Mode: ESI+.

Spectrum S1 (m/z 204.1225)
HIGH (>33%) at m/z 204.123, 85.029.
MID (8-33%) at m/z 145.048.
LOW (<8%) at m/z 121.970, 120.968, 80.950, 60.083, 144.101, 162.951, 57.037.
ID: Ion formula C9H18NO4+; adduct and structure open. Confidence 1.00. Elutes at 0.4 min.
Assigned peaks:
204.123 = C9H18NO4+ precursor
85.029 = C4H5O2+ (loss of C5H13NO2)

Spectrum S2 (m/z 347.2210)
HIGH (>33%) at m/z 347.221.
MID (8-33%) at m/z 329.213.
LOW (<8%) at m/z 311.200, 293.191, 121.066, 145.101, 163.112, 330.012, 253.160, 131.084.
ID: C21H31O4+; most likely C21H30O4 as [M+H]+. No structure assigned. Confidence 0.92. Elutes at 0.5 min.
Structure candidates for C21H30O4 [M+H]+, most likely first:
CC12CCC(=O)CC1=CCC1C2C(O)CC2(C)C(C(=O)CO)CCC12: 0.43
21-Deoxycortisol, CC(=O)C1(O)CCC2C3CCC4=CC(=O)CCC4(C)C3C(O)CC21C: 0.05
CC(=O)C1CCC2(O)C3CCC4=CC(=O)CCC4(C)C3C(O)CC12C: 0.05
11alpha,15alpha-Dihydroxypregn-4-ene-3,20-dione, CC(=O)C1CC(O)C2C3CCC4=CC(=O)CCC4(C)C3C(O)CC12C: 0.04
none of these: 0.43
Assigned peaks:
347.221 = C21H31O4+ precursor
329.213 = C21H29O3+ (loss of H2O)
311.200 = C21H27O2+ (loss of 2 H2O)
293.191 = C21H25O+ (loss of 3 H2O)
253.160 = C18H21O+ (loss of C3H10O3)
163.112 = C11H15O+ (loss of C10H16O3)
145.101 = C11H13+
121.066 = C8H9O+

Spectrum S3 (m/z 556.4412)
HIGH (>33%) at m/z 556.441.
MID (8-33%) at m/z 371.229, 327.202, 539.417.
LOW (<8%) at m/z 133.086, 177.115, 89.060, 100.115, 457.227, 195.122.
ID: Ion formula C28H62NO9+; adduct and structure open. Class: Organooxygen compounds. Confidence 0.99. Elutes at 0.7 min.
Assigned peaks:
556.441 = C28H62NO9+ precursor
539.417 = C28H59O9+ (loss of NH3)
371.229 = C16H35O9+ (loss of C12H27N)
327.202 = C14H31O8+
195.122 = C8H19O5+
177.115 = C11H15NO+•
133.086 = C6H13O3+
89.060 = C4H9O2+

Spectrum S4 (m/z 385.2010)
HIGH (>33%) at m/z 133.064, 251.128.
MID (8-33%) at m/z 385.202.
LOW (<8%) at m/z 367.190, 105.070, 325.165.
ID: Ion formula C23H29O5+; adduct and structure open. Confidence 0.99. Elutes at 0.9 min.
Assigned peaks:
385.202 = C23H29O5+ precursor
251.128 = C14H19O4+ (loss of C9H10O)
133.064 = C9H9O+

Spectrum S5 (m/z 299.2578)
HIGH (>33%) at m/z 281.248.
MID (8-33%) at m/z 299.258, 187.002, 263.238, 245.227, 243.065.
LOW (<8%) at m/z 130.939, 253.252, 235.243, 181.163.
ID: C18H35O3+; most likely C18H34O3 as [M+H]+. No structure assigned. Class: Fatty Acyls. Confidence 0.95. Elutes at 1.0 min.
Structure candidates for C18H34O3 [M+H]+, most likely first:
10-Oxooctadecanoic acid, CCCCCCCCC(=O)CCCCCCCCC(=O)O: 0.16
FA 18:1+1O, CCCCCCCCC1OC1CCCCCCCC(=O)O: 0.07
9-Oxooctadecanoic acid, CCCCCCCCCC(=O)CCCCCCCC(=O)O: 0.04
8-oxo-octadecanoic acid, CCCCCCCCCCC(=O)CCCCCCC(=O)O: 0.04
none of these: 0.69
Assigned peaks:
299.258 = C18H35O3+ precursor
281.248 = C18H33O2+ (loss of H2O)
263.238 = C18H31O+ (loss of 2 H2O)
253.252 = C17H33O+ (loss of CH2O2)
245.227 = C18H29+ (loss of 3 H2O)
235.243 = C17H31+ (loss of CH2O2 + H2O)

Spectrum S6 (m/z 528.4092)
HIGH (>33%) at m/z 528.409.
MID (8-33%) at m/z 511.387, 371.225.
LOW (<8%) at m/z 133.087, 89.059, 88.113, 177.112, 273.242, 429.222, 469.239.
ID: Ion formula C26H58NO9+; adduct and structure open. Class: Organooxygen compounds. Confidence 0.98. Elutes at 1.1 min.
Assigned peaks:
528.409 = C26H58NO9+ precursor
511.387 = C26H55O9+ (loss of NH3)
371.225 = C16H35O9+ (loss of C10H23N)
273.242 = C16H33O3+
177.112 = C8H17O4+
133.087 = C6H13O3+
89.059 = C4H9O2+

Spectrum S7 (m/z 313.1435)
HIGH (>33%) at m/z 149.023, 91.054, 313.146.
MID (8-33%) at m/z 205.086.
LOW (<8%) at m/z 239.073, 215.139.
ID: Ion formula C19H21O4+; adduct and structure open. May be an in-source fragment. Confidence 1.00. Elutes at 1.1 min.
Assigned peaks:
313.146 = C19H21O4+ precursor
205.086 = C12H13O3+ (loss of C7H8O)
149.023 = C8H5O3+ (loss of C11H16O)
91.054 = C7H7+

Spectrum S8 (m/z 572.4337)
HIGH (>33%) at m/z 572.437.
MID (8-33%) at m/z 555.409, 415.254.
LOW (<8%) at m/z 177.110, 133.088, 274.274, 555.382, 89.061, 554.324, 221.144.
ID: C28H62NO10+; most likely C28H58O10 as [M+NH4]+. No structure assigned. Class: Organooxygen compounds. Confidence 0.93. Elutes at 1.1 min.
Structure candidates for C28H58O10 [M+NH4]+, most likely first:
CCCCCCCCCCOCCOCCOCCOCCOCCOCCOCCOCCOCCO: 0.52
CC(C)CCCCCCCOCCOCCOCCOCCOCCOCCOCCOCCOCCO: 0.06
none of these: 0.42
Assigned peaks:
572.437 = C28H62NO10+ precursor
555.409 = C28H59O10+ (loss of NH3)
415.254 = C18H39O10+ (loss of C10H23N)
274.274 = C16H36NO2+
89.061 = C4H9O2+

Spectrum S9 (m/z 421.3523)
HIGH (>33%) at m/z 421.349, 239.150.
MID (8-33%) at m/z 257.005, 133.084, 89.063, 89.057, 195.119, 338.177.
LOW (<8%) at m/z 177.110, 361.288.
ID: Ion formula C23H49O6+; adduct and structure open. Another ion of the same compound would help confirm this. Confidence 0.94. Elutes at 2.0 min.
Assigned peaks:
421.349 = C23H49O6+ precursor
239.150 = C10H23O6+ (loss of C13H26)

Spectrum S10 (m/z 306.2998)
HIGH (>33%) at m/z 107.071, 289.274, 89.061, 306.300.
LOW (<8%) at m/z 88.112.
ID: C17H40NO3+; most likely C17H36O3 as [M+NH4]+. No structure assigned. Class: Organooxygen compounds. Confidence 0.95. Elutes at 2.3 min.
Structure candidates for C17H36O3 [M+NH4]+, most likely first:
2-(2-tridecoxyethoxy)ethanol, CCCCCCCCCCCCCOCCOCCO: 0.44
2-[2-(11-methyldodecoxy)ethoxy]ethanol, CC(C)CCCCCCCCCCOCCOCCO: 0.03
none of these: 0.53
Assigned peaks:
306.300 = C17H40NO3+ precursor
289.274 = C17H37O3+ (loss of NH3)
107.071 = C4H11O3+ (loss of C13H29N)

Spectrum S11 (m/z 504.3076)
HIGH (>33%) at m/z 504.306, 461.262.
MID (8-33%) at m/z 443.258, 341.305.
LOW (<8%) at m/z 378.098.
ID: Lipid LPE 18:0 (C23H48NO7P, [M+Na]+), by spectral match. Branching and the place of the chain on the backbone are not determined. (lysophosphatidylethanolamine). Elutes at 2.4 min.
Assigned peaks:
504.306 = C23H48NNaO7P+ precursor
461.262 = C21H43NaO7P+ (loss of C2H5N)
341.305 = C21H41O3+ (loss of C2H7NNaO4P)

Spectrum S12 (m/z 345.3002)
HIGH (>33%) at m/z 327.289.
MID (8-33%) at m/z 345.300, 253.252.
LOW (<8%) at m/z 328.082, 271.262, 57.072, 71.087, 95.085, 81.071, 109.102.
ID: Ion formula C20H41O4+; adduct and structure open. Class: Glycerolipids. Confidence 1.00. Elutes at 3.1 min.
Assigned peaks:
345.300 = C20H41O4+ precursor
327.289 = C20H39O3+ (loss of H2O)
271.262 = C17H35O2+ (loss of C3H6O2)
253.252 = C17H33O+ (loss of C3H8O3)
95.085 = C7H11+

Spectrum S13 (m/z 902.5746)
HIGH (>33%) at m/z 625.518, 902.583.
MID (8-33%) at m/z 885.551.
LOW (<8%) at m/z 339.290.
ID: phosphatidylinositol; PI 38:5; C47H81O13P; [M+NH4]+. Elutes at 5.3 min.
Assigned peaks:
902.583 = C47H85NO13P+ precursor
885.551 = C47H82O13P+ (loss of NH3)
339.290 = C21H39O3+

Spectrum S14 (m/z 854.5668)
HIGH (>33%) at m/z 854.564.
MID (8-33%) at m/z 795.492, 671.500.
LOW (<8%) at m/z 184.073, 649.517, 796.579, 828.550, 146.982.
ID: C48H82NNaO8P+; most likely C48H82NO8P as [M+Na]+. No structure assigned. Confidence 0.90. Elutes at 6.0 min.
Assigned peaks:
854.564 = C48H82NNaO8P+ precursor
795.492 = C45H73NaO8P+ (loss of C3H9N)
146.982 = C2H5NaO4P+

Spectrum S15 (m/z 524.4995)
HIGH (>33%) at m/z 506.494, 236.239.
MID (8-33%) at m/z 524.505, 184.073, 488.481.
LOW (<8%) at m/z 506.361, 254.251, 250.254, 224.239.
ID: C33H66NO3+; most likely C33H65NO3 as [M+H]+. No structure assigned. Class: Sphingolipids. Confidence 0.94. Elutes at 6.5 min.
Assigned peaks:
524.505 = C33H66NO3+ precursor
506.494 = C33H64NO2+ (loss of H2O)
488.481 = C33H62NO+ (loss of 2 H2O)
250.254 = C17H32N+
236.239 = C16H30N+

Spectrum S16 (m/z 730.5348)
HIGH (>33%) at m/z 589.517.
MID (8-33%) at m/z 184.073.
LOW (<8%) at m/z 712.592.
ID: Ion formula C40H77NO8P+; adduct and structure open. Confidence 0.98. Elutes at 6.7 min.
Assigned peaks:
589.517 = C38H69O4+ (loss of C2H8NO4P)
184.073 = C5H15NO4P+

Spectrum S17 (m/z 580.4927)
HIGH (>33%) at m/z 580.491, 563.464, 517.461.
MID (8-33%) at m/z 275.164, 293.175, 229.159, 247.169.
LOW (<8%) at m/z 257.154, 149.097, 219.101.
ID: C35H66NO5+; most likely C35H62O5 as [M+NH4]+. No structure assigned. Confidence 0.89. Elutes at 6.8 min.
Assigned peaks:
580.491 = C35H66NO5+ precursor
563.464 = C35H63O5+ (loss of NH3)
517.461 = C34H61O3+ (loss of CH5NO2)
293.175 = C17H25O4+
275.164 = C17H23O3+
257.154 = C17H21O2+
247.169 = C16H23O2+
229.159 = C16H21O+
219.101 = C13H15O3+
149.097 = C10H13O+

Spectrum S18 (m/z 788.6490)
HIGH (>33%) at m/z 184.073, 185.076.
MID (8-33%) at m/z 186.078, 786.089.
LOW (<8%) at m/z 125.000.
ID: [M+H]+ of PC O-37:1, C45H90NO7P (rule-based lipid annotation). Elutes at 6.9 min.
Assigned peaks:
184.073 = C5H15NO4P+
125.000 = C2H6O4P+

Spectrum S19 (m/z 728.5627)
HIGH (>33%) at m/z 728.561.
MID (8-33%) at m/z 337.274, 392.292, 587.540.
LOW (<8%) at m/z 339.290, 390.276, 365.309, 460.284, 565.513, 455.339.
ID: Lipid PE O-36:3 (C41H78NO7P, [M+H]+); chains and positions are not fixed. Confidence 0.96. Elutes at 7.2 min.
Assigned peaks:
728.561 = C41H79NO7P+ precursor
587.540 = C39H71O3+ (loss of C2H8NO4P)
460.284 = C23H43NO6P+
390.276 = C20H41NO4P+
339.290 = C21H39O3+
337.274 = C21H37O3+

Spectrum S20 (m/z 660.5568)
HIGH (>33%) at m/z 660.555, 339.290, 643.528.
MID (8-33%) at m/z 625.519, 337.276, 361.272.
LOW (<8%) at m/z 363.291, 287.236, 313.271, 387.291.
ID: Ion formula C41H74NO5+; adduct and structure open. Confidence 1.00. Elutes at 7.5 min.
Assigned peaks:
660.555 = C41H74NO5+ precursor
643.528 = C41H71O5+ (loss of NH3)
625.519 = C41H69O4+ (loss of H2O + NH3)
387.291 = C25H39O3+
363.291 = C23H39O3+
361.272 = C23H37O3+
339.290 = C21H39O3+
287.236 = C20H31O+

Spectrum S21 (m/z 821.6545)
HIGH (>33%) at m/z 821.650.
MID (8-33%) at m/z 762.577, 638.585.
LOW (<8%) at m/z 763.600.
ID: Lipid SM 41:2;O2 (C46H91N2O6P, [M+Na]+); chains and positions are not fixed. Confidence 0.97. Elutes at 7.6 min.
Assigned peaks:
821.650 = C46H91N2NaO6P+ precursor
763.600 = C44H85NaO6P+ (loss of C2H6N2)
762.577 = C43H82NNaO6P+ (loss of C3H9N)

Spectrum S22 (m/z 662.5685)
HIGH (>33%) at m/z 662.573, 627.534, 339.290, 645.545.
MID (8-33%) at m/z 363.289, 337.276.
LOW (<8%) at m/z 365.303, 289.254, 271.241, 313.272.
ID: Ion formula C41H76NO5+; adduct and structure open. Class: Glycerolipids. Confidence 0.99. Elutes at 7.8 min.
Assigned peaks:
662.573 = C41H76NO5+ precursor
645.545 = C41H73O5+ (loss of NH3)
627.534 = C41H71O4+ (loss of H2O + NH3)
365.303 = C23H41O3+
363.289 = C23H39O3+
339.290 = C21H39O3+
313.272 = C19H37O3+
289.254 = C20H33O+
271.241 = C20H31+

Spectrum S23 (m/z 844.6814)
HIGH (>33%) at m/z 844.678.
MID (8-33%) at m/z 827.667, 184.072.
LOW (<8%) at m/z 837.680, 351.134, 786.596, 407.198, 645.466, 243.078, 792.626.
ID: Fragments are those of a phosphatidylcholine. Mass fits PC 40:1, C48H94NO8P, as [M+H]+. Elutes at 8.5 min.
Assigned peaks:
844.678 = C48H95NO8P+ precursor
792.626 = C47H87NO6P+ (loss of CH8O2)
786.596 = C44H85NO8P+ (loss of C4H10)
351.134 = C18H24O5P+
243.078 = C11H16O4P+
184.072 = C5H15NO4P+

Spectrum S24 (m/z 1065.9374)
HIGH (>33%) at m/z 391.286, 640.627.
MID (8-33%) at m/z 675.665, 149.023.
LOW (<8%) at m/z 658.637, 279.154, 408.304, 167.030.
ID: Not annotated. Elutes at 9.3 min.

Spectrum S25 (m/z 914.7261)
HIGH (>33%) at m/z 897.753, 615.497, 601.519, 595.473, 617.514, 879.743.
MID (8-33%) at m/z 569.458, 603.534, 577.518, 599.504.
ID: triacylglycerol; TG 56:11; C59H92O6; [M+NH4]+. Elutes at 9.5 min.
Assigned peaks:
617.514 = C39H69O5+
615.497 = C39H67O5+
603.534 = C39H71O4+
601.519 = C39H69O4+
599.504 = C39H67O4+
595.473 = C39H63O4+
577.518 = C37H69O4+
569.458 = C37H61O4+

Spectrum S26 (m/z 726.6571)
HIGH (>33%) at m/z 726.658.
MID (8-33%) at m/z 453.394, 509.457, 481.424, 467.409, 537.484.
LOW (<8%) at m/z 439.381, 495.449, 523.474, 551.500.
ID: Ion formula C44H88NO6+; adduct and structure open. Confidence 1.00. Elutes at 9.6 min.
Assigned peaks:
726.658 = C44H88NO6+ precursor
537.484 = C34H65O4+ (loss of C10H23NO2)
523.474 = C33H63O4+
509.457 = C32H61O4+
481.424 = C30H57O4+
467.409 = C29H55O4+
453.394 = C28H53O4+
439.381 = C27H51O4+

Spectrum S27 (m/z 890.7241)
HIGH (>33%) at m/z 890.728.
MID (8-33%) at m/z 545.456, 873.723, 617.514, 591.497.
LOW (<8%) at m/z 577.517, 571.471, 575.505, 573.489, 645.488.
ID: Ion formula C57H96NO6+; adduct and structure open. Confidence 0.99. Elutes at 9.6 min.
Assigned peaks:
890.728 = C57H96NO6+ precursor
873.723 = C57H95NO5+•
645.488 = C43H65O4+
617.514 = C39H69O5+
591.497 = C37H67O5+
577.517 = C37H69O4+
575.505 = C37H67O4+
573.489 = C37H65O4+
571.471 = C37H63O4+
545.456 = C35H61O4+

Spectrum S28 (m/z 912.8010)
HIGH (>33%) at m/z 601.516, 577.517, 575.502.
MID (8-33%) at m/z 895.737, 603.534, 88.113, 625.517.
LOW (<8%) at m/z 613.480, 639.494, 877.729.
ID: Ion formula C58H106NO6+; adduct and structure open. Confidence 0.93. Elutes at 9.8 min.
Assigned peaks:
625.517 = C41H69O4+
613.480 = C39H65O5+
603.534 = C39H71O4+
601.516 = C39H69O4+
577.517 = C37H69O4+
575.502 = C37H67O4+

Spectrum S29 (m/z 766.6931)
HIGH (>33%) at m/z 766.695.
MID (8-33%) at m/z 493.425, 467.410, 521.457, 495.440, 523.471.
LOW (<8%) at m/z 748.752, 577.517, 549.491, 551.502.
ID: Ion formula C47H92NO6+; adduct and structure open. Class: Glycerolipids. Confidence 1.00. Elutes at 9.8 min.
Assigned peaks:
766.695 = C47H92NO6+ precursor
577.517 = C37H69O4+ (loss of C10H23NO2)
551.502 = C35H67O4+
549.491 = C35H65O4+
523.471 = C33H63O4+
521.457 = C33H61O4+
495.440 = C31H59O4+
493.425 = C31H57O4+
467.410 = C29H55O4+

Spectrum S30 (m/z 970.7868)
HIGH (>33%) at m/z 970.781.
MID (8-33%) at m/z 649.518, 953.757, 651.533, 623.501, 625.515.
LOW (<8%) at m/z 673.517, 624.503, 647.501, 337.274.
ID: Ion formula C63H104NO6+; adduct and structure open. Class: Glycerolipids. Confidence 0.99. Elutes at 9.9 min.
Assigned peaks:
970.781 = C63H104NO6+ precursor
953.757 = C63H101O6+ (loss of NH3)
673.517 = C45H69O4+
651.533 = C43H71O4+
649.518 = C43H69O4+
647.501 = C43H67O4+
625.515 = C41H69O4+
623.501 = C41H67O4+
337.274 = C21H37O3+

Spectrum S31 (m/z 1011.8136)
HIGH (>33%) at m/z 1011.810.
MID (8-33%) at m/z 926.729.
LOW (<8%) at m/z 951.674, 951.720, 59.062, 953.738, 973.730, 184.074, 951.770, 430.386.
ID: Ion formula C65H107N2O6+; adduct and structure open. Another ion of the same compound would help confirm this. Confidence 0.97. Elutes at 9.9 min.
Assigned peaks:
1011.810 = C65H107N2O6+ precursor
953.738 = C61H97N2O6+ (loss of C4H10)
926.729 = C60H96NO6+ (loss of C5H11N)

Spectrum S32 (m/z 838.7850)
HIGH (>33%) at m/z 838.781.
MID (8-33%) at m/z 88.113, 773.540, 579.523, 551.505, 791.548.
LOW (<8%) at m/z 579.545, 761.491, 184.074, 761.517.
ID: The ion is best explained as C52H104NO6+. Elutes at 10.0 min.
Assigned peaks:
838.781 = C52H104NO6+ precursor
551.505 = C35H67O4+
184.074 = C9H12O4+•
88.113 = C5H14N+

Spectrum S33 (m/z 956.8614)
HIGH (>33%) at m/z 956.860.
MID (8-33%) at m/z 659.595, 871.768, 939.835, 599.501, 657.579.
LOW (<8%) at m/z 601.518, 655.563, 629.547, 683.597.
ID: Ion formula C61H114NO6+; adduct and structure open. Class: Glycerolipids. Confidence 1.00. Elutes at 10.9 min.
Assigned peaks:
956.860 = C61H114NO6+ precursor
939.835 = C61H111O6+ (loss of NH3)
871.768 = C55H101NO6+•
683.597 = C45H79O4+
659.595 = C43H79O4+
657.579 = C43H77O4+
655.563 = C43H75O4+
629.547 = C41H73O4+
601.518 = C39H69O4+
599.501 = C39H67O4+

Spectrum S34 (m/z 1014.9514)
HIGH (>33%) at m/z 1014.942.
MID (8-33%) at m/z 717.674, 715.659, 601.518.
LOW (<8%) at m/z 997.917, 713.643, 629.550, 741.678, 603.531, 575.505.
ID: Tentative composition C65H124NO6+. Elutes at 11.6 min.
Assigned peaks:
1014.942 = C65H124NO6+ precursor
997.917 = C65H121O6+ (loss of NH3)
741.678 = C49H89O4+
717.674 = C47H89O4+
715.659 = C47H87O4+
713.643 = C47H85O4+
629.550 = C41H73O4+
603.531 = C39H71O4+
601.518 = C39H69O4+
575.505 = C37H67O4+

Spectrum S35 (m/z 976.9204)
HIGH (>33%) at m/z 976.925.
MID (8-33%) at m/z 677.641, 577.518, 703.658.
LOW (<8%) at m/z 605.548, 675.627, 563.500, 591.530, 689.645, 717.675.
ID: C62H122NO6+; most likely C62H118O6 as [M+NH4]+. No structure assigned. Class: Glycerolipids. Confidence 1.00. Elutes at 11.7 min.
Assigned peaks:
976.925 = C62H122NO6+ precursor
717.675 = C47H89O4+
703.658 = C46H87O4+
689.645 = C45H85O4+
677.641 = C44H85O4+
675.627 = C44H83O4+
605.548 = C39H73O4+
577.518 = C37H69O4+
563.500 = C36H67O4+

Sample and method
Species: Rattus norvegicus
Method: RP LC-QTOF
Treatment: untrained control
Strain: high capacity runner (HCR)
Sex: Male
Time: 14 week of age
Material: plasma
Study: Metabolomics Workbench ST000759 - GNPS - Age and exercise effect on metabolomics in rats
